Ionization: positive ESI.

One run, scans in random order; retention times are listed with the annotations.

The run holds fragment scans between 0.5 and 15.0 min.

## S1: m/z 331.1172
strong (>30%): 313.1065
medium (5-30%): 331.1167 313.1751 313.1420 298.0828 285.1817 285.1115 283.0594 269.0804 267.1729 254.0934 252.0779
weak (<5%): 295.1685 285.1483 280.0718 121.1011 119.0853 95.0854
Ion C18H19O6+, likely [M+H]+ of C18H18O6; structure open. (p = 0.99). It comes off at 434 s.
Assigned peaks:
- 95.0854 = C7H11+
- 119.0853 = C9H11+
- 269.0804 = C16H13O4+ (loss of C2H6O2)
- 283.0594 = C16H11O5+ (loss of C2H8O)
- 285.1115 = C17H17O4+ (loss of CH2O2)
- 298.0828 = C17H14O5+•
- 313.1065 = C18H17O5+ (loss of H2O)
- 331.1167 = precursor

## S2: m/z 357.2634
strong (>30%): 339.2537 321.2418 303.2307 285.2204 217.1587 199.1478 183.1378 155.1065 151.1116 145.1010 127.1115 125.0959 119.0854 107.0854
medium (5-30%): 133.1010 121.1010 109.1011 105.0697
Ion C20H37O5+, likely [M+H]+ of C20H36O5; structure open. (p = 0.84). It comes off at 460 s.
Assigned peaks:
- 105.0697 = C8H9+
- 107.0854 = C8H11+
- 109.1011 = C8H13+
- 119.0854 = C9H11+
- 125.0959 = C8H13O+
- 127.1115 = C8H15O+
- 151.1116 = C10H15O+
- 155.1065 = C9H15O2+
- 183.1378 = C11H19O2+
- 285.2204 = C20H29O+ (loss of H8O4)
- 303.2307 = C20H31O2+ (loss of 3 H2O)
- 321.2418 = C20H33O3+ (loss of 2 H2O)

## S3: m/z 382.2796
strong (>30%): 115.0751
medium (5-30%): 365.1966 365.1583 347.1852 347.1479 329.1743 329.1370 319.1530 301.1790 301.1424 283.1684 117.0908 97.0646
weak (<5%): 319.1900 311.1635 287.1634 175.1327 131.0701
Ion C18H40NO7+, likely [M+NH4]+ of C18H36O7; structure open. (p = 0.97). It comes off at 387 s.
Assigned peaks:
- 97.0646 = C6H9O+
- 115.0751 = C6H11O2+
- 117.0908 = C6H13O2+
- 131.0701 = C6H11O3+
- 175.1327 = C9H19O3+

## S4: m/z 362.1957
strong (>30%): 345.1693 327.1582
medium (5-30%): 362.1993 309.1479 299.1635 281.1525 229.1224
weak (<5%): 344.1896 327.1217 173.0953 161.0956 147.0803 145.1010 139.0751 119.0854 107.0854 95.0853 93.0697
Ion C20H28NO5+, likely [M+NH4]+ of C20H24O5; structure open. (p = 0.96). It comes off at 454 s.
Assigned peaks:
- 95.0853 = C7H11+
- 139.0751 = C8H11O2+
- 161.0956 = C11H13O+
- 229.1224 = C15H17O2+
- 281.1525 = C19H21O2+ (loss of CH7NO3)
- 299.1635 = C19H23O3+ (loss of CH5NO2)
- 309.1479 = C20H21O3+ (loss of 2 H2O + NH3)
- 327.1582 = C20H23O4+ (loss of H2O + NH3)
- 345.1693 = C20H25O5+ (loss of NH3)
- 362.1993 = precursor

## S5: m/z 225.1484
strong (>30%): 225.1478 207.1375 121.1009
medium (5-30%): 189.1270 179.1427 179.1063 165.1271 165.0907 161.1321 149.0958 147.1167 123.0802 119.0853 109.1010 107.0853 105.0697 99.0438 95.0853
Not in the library, but it fragments like 7-methylidene-10-oxo-4-propan-2-ylundec-5-enoic acid (C=C(C=CC(CCC(=O)O)C(C)C)CCC(C)=O) offset by -28.0313 = -C2H4. Likely C13H20O3, observed as [M+H]+. The link is tentative. It comes off at 391 s.
Assigned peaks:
- 95.0853 = C7H11+
- 99.0438 = C5H7O2+
- 105.0697 = C8H9+
- 107.0853 = C8H11+
- 109.1010 = C8H13+
- 119.0853 = C9H11+
- 147.1167 = C11H15+ (loss of C2H6O3)
- 149.0958 = C10H13O+ (loss of C3H8O2)
- 161.1321 = C12H17+ (loss of CH2O2 + H2O)
- 165.0907 = C10H13O2+ (loss of C3H8O)
- 165.1271 = C11H17O+ (loss of C2H4O2)
- 179.1063 = C11H15O2+ (loss of C2H6O)
- 189.1270 = C13H17O+ (loss of 2 H2O)
- 207.1375 = C13H19O2+ (loss of H2O)
- 225.1478 = precursor

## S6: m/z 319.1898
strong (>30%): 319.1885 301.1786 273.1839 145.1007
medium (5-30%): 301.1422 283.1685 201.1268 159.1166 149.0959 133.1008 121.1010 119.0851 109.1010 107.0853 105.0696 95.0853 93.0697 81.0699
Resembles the [M+H]+ spectrum of 3,8,12,16-tetramethyl-7,18-dioxatricyclo[13.3.0.06,8]octadeca-2,11,15-trien-17-one (CC1=CCCC2(C)OC2CCC(C)=CC2OC(=O)C(C)=C2CC1, m/z 317.2111); the precursor differs by +O -CH2. That gives C19H26O4 ([M+H]+). The link is tentative. It comes off at 490 s.
Assigned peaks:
- 81.0699 = C6H9+
- 93.0697 = C7H9+
- 95.0853 = C7H11+
- 105.0696 = C8H9+
- 107.0853 = C8H11+
- 109.1010 = C8H13+
- 119.0851 = C9H11+
- 149.0959 = C10H13O+
- 201.1268 = C14H17O+
- 273.1839 = C18H25O2+ (loss of CH2O2)
- 283.1685 = C19H23O2+ (loss of 2 H2O)
- 301.1786 = C19H25O3+ (loss of H2O)
- 319.1885 = precursor

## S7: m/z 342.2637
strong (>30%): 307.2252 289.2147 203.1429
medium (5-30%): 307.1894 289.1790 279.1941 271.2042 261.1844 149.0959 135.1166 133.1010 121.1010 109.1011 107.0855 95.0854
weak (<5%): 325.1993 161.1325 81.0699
Ion C19H36NO4+, likely [M+NH4]+ of C19H32O4; structure open. (p = 0.99). It comes off at 504 s.
Assigned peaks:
- 81.0699 = C6H9+
- 95.0854 = C7H11+
- 107.0855 = C8H11+
- 109.1011 = C8H13+
- 135.1166 = C10H15+
- 149.0959 = C10H13O+
- 161.1325 = C12H17+
- 261.1844 = C17H25O2+ (loss of C2H11NO2)
- 271.2042 = C19H27O+ (loss of H9NO3)
- 279.1941 = C17H27O3+ (loss of C2H9NO)
- 289.2147 = C19H29O2+ (loss of 2 H2O + NH3)
- 307.2252 = C19H31O3+ (loss of H2O + NH3)

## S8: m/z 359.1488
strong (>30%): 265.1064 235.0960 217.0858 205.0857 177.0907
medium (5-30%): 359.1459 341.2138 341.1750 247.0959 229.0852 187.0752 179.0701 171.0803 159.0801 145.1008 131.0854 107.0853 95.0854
Ion C20H23O6+, likely [M+H]+ of C20H22O6; structure open. (p = 0.78). It comes off at 452 s.
Assigned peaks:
- 95.0854 = C7H11+
- 107.0853 = C8H11+
- 131.0854 = C10H11+
- 159.0801 = C11H11O+
- 171.0803 = C12H11O+
- 177.0907 = C11H13O2+
- 179.0701 = C10H11O3+
- 187.0752 = C12H11O2+
- 205.0857 = C12H13O3+
- 217.0858 = C13H13O3+
- 229.0852 = C14H13O3+
- 235.0960 = C13H15O4+
- 247.0959 = C14H15O4+
- 265.1064 = C14H17O5+ (loss of C6H6O)
- 359.1459 = precursor
Possible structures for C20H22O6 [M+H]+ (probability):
- COc1cc(C2c3cc(O)c(OC)cc3C3OCC2C3CO)ccc1O (6%)
- pinoresinol, COc1cc(C2OCC3C(c4ccc(O)c(OC)c4)OCC23)ccc1O (5%)
- not listed (89%)

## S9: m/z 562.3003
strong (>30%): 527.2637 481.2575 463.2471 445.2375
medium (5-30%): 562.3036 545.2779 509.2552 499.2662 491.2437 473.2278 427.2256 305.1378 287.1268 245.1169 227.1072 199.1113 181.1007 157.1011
Ion C30H44NO9+, likely [M+NH4]+ of C30H40O9; structure open. (p = 0.99). It comes off at 399 s.
Assigned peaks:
- 157.1011 = C12H13+
- 181.1007 = C14H13+
- 199.1113 = C14H15O+
- 227.1072 = C15H15O2+
- 245.1169 = C15H17O3+
- 287.1268 = C17H19O4+
- 305.1378 = C17H21O5+
- 427.2256 = C29H31O3+
- 445.2375 = C29H33O4+
- 463.2471 = C29H35O5+ (loss of CH9NO4)
- 481.2575 = C29H37O6+ (loss of CH7NO3)
- 491.2437 = C30H35O6+ (loss of H9NO3)
- 527.2637 = C30H39O8+ (loss of H2O + NH3)
- 562.3036 = precursor

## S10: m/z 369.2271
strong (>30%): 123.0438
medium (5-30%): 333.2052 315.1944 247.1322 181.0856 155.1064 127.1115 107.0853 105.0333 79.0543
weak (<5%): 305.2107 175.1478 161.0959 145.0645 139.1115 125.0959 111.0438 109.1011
Tentative composition C20H33O6+. (p = 0.59). It comes off at 414 s.
Assigned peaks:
- 79.0543 = C6H7+
- 105.0333 = C7H5O+
- 107.0853 = C8H11+
- 123.0438 = C7H7O2+
- 127.1115 = C8H15O+
- 139.1115 = C9H15O+
- 145.0645 = C10H9O+
- 155.1064 = C9H15O2+
- 175.1478 = C13H19+
- 181.0856 = C10H13O3+
- 315.1944 = C20H27O3+ (loss of 3 H2O)
- 333.2052 = C20H29O4+ (loss of 2 H2O)

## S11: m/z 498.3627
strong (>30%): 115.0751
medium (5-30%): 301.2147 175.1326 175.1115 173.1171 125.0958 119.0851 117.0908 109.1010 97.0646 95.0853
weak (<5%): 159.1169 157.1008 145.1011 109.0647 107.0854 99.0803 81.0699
Ion C24H52NO9+, likely [M+NH4]+ of C24H48O9; structure open. (p = 0.90). It comes off at 484 s.
Assigned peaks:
- 95.0853 = C7H11+
- 97.0646 = C6H9O+
- 99.0803 = C6H11O+
- 107.0854 = C8H11+
- 109.1010 = C8H13+
- 115.0751 = C6H11O2+
- 117.0908 = C6H13O2+
- 119.0851 = C9H11+
- 125.0958 = C8H13O+
- 157.1008 = C12H13+
- 173.1171 = C9H17O3+
- 175.1115 = C12H15O+
- 175.1326 = C9H19O3+

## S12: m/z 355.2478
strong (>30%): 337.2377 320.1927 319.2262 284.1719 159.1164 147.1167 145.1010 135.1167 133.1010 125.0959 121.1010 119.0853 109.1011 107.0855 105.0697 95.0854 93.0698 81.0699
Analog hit: FA 18:2;O3 | [M+H-H2O]+ | delta +44.0262 | +C2H4O. That gives C20H35O5+. The formula is firmer than the structure. It comes off at 454 s.
Assigned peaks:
- 81.0699 = C6H9+
- 93.0698 = C7H9+
- 95.0854 = C7H11+
- 105.0697 = C8H9+
- 107.0855 = C8H11+
- 109.1011 = C8H13+
- 119.0853 = C9H11+
- 125.0959 = C8H13O+
- 135.1167 = C10H15+
- 147.1167 = C11H15+
- 319.2262 = C20H31O3+ (loss of 2 H2O)
- 337.2377 = C20H33O4+ (loss of H2O)

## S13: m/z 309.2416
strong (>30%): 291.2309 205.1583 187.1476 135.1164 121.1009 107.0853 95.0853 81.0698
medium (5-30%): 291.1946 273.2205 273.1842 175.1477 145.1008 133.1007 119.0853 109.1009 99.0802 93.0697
Ion formula C19H33O3+; adduct and structure open. (p = 0.99). It comes off at 487 s.
Assigned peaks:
- 81.0698 = C6H9+
- 93.0697 = C7H9+
- 95.0853 = C7H11+
- 99.0802 = C6H11O+
- 107.0853 = C8H11+
- 109.1009 = C8H13+
- 119.0853 = C9H11+
- 135.1164 = C10H15+
- 175.1477 = C13H19+
- 205.1583 = C14H21O+
- 273.2205 = C19H29O+ (loss of 2 H2O)
- 291.2309 = C19H31O2+ (loss of H2O)

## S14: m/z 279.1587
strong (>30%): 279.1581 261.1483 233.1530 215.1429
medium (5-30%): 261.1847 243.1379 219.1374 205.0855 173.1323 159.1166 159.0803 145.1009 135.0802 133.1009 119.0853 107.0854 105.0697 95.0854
Level 3: related to the [M+H]+ ion of Damsin, C=C1C(=O)OC2C1CCC(C)C1CCC(=O)C12C, with +CH2O (+30.0106 Da). Formula C16H22O4, [M+H]+. The link is tentative. It comes off at 445 s.
Assigned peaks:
- 95.0854 = C7H11+
- 105.0697 = C8H9+
- 107.0854 = C8H11+
- 119.0853 = C9H11+
- 159.0803 = C11H11O+
- 205.0855 = C12H13O3+ (loss of C4H10O)
- 215.1429 = C15H19O+ (loss of CH2O2 + H2O)
- 219.1374 = C14H19O2+ (loss of C2H4O2)
- 233.1530 = C15H21O2+ (loss of CH2O2)
- 243.1379 = C16H19O2+ (loss of 2 H2O)
- 261.1483 = C16H21O3+ (loss of H2O)
- 279.1581 = precursor

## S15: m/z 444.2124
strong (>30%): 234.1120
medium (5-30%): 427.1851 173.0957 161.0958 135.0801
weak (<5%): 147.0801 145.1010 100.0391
Ion formula C23H30N3O6+; adduct and structure open. Likely class: Benzene and substituted derivatives. (p = 1.00). It comes off at 481 s.
Assigned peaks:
- 161.0958 = C11H13O+
- 173.0957 = C12H13O+
- 234.1120 = C13H16NO3+
- 427.1851 = C23H27N2O6+ (loss of NH3)

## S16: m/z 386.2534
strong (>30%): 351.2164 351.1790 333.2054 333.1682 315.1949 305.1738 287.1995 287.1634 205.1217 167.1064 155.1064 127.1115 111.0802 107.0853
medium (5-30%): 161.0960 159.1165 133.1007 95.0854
Ion C20H36NO6+, likely [M+NH4]+ of C20H32O6; structure open. (p = 0.99). It comes off at 404 s.
Assigned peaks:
- 95.0854 = C7H11+
- 107.0853 = C8H11+
- 111.0802 = C7H11O+
- 127.1115 = C8H15O+
- 155.1064 = C9H15O2+
- 161.0960 = C11H13O+
- 167.1064 = C10H15O2+
- 205.1217 = C13H17O2+
- 287.1634 = C18H23O3+ (loss of C2H13NO3)
- 287.1995 = C19H27O2+ (loss of CH9NO4)
- 305.1738 = C18H25O4+ (loss of C2H11NO2)
- 315.1949 = C20H27O3+ (loss of H9NO3)
- 333.2054 = C20H29O4+ (loss of 2 H2O + NH3)
- 351.2164 = C20H31O5+ (loss of H2O + NH3)

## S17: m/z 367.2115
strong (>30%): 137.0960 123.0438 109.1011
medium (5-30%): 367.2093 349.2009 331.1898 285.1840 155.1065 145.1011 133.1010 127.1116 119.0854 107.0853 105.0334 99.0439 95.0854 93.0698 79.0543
Ion formula C20H31O6+; adduct and structure open. (p = 1.00). It comes off at 430 s.
Assigned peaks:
- 79.0543 = C6H7+
- 93.0698 = C7H9+
- 95.0854 = C7H11+
- 99.0439 = C5H7O2+
- 105.0334 = C7H5O+
- 107.0853 = C8H11+
- 109.1011 = C8H13+
- 119.0854 = C9H11+
- 123.0438 = C7H7O2+
- 127.1116 = C8H15O+
- 137.0960 = C9H13O+
- 155.1065 = C9H15O2+
- 285.1840 = C19H25O2+ (loss of CH6O4)
- 331.1898 = C20H27O4+ (loss of 2 H2O)
- 349.2009 = C20H29O5+ (loss of H2O)
- 367.2093 = precursor

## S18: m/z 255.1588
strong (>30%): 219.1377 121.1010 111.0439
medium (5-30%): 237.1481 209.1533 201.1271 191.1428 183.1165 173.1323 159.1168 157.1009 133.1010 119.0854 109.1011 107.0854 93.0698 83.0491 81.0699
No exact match. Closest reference: 7-methylidene-10-oxo-4-propan-2-ylundec-5-enoic acid, C=C(C=CC(CCC(=O)O)C(C)C)CCC(C)=O ([M+H]+ 253.1798), shifted by +1.9793 (+O -CH2). Ion C14H23O4+, neutral C14H22O4. The scaffold is a hypothesis. It comes off at 417 s.
Assigned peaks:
- 81.0699 = C6H9+
- 83.0491 = C5H7O+
- 93.0698 = C7H9+
- 107.0854 = C8H11+
- 109.1011 = C8H13+
- 111.0439 = C6H7O2+
- 119.0854 = C9H11+
- 157.1009 = C12H13+ (loss of C2H10O4)
- 173.1323 = C13H17+ (loss of CH6O4)
- 191.1428 = C13H19O+ (loss of CH2O2 + H2O)
- 201.1271 = C14H17O+ (loss of 3 H2O)
- 219.1377 = C14H19O2+ (loss of 2 H2O)
- 237.1481 = C14H21O3+ (loss of H2O)

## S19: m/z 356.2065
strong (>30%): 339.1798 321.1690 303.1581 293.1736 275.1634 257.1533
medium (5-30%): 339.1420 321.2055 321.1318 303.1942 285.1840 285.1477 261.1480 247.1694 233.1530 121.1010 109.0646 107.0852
Ion C18H30NO6+, likely [M+NH4]+ of C18H26O6; structure open. (p = 0.95). It comes off at 406 s.
Assigned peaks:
- 107.0852 = C8H11+
- 109.0646 = C7H9O+
- 233.1530 = C15H21O2+
- 247.1694 = C16H23O2+
- 257.1533 = C17H21O2+ (loss of CH9NO4)
- 261.1480 = C16H21O3+ (loss of C2H9NO3)
- 275.1634 = C17H23O3+ (loss of CH7NO3)
- 285.1477 = C18H21O3+ (loss of H9NO3)
- 293.1736 = C17H25O4+ (loss of CH5NO2)
- 303.1581 = C18H23O4+ (loss of 2 H2O + NH3)
- 321.1690 = C18H25O5+ (loss of H2O + NH3)
- 339.1798 = C18H27O6+ (loss of NH3)

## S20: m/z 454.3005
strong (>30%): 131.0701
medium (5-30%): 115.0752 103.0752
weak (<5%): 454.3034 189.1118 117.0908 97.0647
Tentative composition C21H44NO9+. (p = 0.66). It comes off at 440 s.
Assigned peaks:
- 103.0752 = C5H11O2+
- 115.0752 = C6H11O2+
- 131.0701 = C6H11O3+
- 454.3034 = precursor

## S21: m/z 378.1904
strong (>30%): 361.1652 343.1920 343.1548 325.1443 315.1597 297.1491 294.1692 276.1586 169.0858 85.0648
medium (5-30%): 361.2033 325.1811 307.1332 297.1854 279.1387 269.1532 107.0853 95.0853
Ion formula C20H28NO6+; adduct and structure open. (p = 1.00). It comes off at 439 s.
Assigned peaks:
- 85.0648 = C5H9O+
- 95.0853 = C7H11+
- 107.0853 = C8H11+
- 169.0858 = C9H13O3+
- 269.1532 = C18H21O2+
- 276.1586 = C16H22NO3+
- 294.1692 = C16H24NO4+ (loss of C4H4O2)
- 307.1332 = C20H19O3+ (loss of H9NO3)

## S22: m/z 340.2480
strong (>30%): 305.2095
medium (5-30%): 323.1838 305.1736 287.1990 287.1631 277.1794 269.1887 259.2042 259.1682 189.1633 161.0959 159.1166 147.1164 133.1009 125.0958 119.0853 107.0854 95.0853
Ion C19H34NO4+, likely [M+NH4]+ of C19H30O4; structure open. (p = 0.99). It comes off at 508 s.
Assigned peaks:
- 95.0853 = C7H11+
- 107.0854 = C8H11+
- 119.0853 = C9H11+
- 125.0958 = C8H13O+
- 147.1164 = C11H15+
- 161.0959 = C11H13O+
- 189.1633 = C14H21+
- 259.1682 = C17H23O2+ (loss of C2H11NO2)
- 259.2042 = C18H27O+ (loss of CH7NO3)
- 269.1887 = C19H25O+ (loss of H9NO3)
- 277.1794 = C17H25O3+ (loss of C2H9NO)
- 287.1990 = C19H27O2+ (loss of 2 H2O + NH3)
- 305.2095 = C19H29O3+ (loss of H2O + NH3)
Possible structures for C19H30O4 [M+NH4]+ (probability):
- CC1(CCC(=O)O)C(=O)CCC2C1CCC1(C)C2CCC1(C)O (18%)
- CC12COC(=O)CC1CCC1C2CCC2(C)C1CC(O)C2(C)O (4%)
- not listed (78%)

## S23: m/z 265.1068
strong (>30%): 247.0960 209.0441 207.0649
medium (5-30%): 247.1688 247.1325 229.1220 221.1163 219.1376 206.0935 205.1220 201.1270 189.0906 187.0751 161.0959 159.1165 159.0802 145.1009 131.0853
Ion formula C14H17O5+; adduct and structure open. (p = 0.98). It comes off at 457 s.
Assigned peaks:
- 131.0853 = C10H11+
- 159.0802 = C11H11O+
- 161.0959 = C11H13O+
- 187.0751 = C12H11O2+ (loss of C2H6O3)
- 189.0906 = C12H13O2+ (loss of C2H4O3)
- 206.0935 = C12H14O3+•
- 207.0649 = C11H11O4+ (loss of C3H6O)
- 209.0441 = C10H9O5+ (loss of C4H8)
- 221.1163 = C13H17O3+ (loss of CO2)
- 247.0960 = C14H15O4+ (loss of H2O)
